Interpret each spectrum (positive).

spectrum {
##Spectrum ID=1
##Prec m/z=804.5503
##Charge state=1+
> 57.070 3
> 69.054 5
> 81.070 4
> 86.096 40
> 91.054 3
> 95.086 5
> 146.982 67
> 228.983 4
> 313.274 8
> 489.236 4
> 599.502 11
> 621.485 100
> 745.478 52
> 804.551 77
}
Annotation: Composition C44H80NNaO8P+; not identified further. Likely class: Glycerophospholipids. Confidence 1.00.
Fragment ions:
86.096: C5H12N+
95.086: C7H11+
146.982: C2H5NaO4P+
313.274: C19H37O3+
745.478: C41H71NaO8P+
804.551: C44H80NNaO8P+ precursor

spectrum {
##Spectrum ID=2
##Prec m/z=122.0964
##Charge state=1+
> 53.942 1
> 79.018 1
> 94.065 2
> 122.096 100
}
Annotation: C8H12N+; most likely C8H11N as [M+H]+. No structure assigned. Confidence 0.99.
Candidates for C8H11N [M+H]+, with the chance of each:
0.35 N-ethylaniline, CCNc1ccccc1
0.27 2-Ethylaniline, CCc1ccccc1N
0.15 4-ethylaniline, CCc1ccc(N)cc1
0.23 not listed
Fragment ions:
94.065: C6H8N+
122.096: C8H12N+ precursor

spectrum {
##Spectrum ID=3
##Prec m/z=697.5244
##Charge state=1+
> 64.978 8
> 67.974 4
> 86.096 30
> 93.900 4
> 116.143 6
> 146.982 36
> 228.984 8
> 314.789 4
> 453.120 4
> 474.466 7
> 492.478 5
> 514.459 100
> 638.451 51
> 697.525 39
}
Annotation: [M+Na]+ of SM 32:1;O2, C37H75N2O6P. Confidence 0.94.
Fragment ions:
86.096: C5H12N+
116.143: C7H18N+
146.982: C2H5NaO4P+
492.478: C32H62NO2+
514.459: C32H61NNaO2+
638.451: C34H66NNaO6P+
697.525: C37H75N2NaO6P+ precursor

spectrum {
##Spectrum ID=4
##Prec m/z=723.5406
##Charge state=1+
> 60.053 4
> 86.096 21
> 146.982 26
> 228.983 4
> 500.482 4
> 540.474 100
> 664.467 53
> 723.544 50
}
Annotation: [M+Na]+ of SM 34:2;O2, C39H77N2O6P. Confidence 0.99.
Fragment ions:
86.096: C5H12N+
146.982: C2H5NaO4P+
540.474: C34H63NNaO2+
664.467: C36H68NNaO6P+
723.544: C39H77N2NaO6P+ precursor

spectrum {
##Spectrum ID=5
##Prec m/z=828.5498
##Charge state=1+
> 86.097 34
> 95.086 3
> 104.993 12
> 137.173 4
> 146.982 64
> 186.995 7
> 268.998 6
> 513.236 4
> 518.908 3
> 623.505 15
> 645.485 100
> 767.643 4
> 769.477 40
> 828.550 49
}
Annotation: C46H80NNaO8P+; most likely C46H80NO8P as [M+Na]+. No structure assigned. Confidence 0.94.
Fragment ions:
86.097: C5H12N+
146.982: C2H5NaO4P+
623.505: C41H67O4+
769.477: C43H71NaO8P+
828.550: C46H80NNaO8P+ precursor
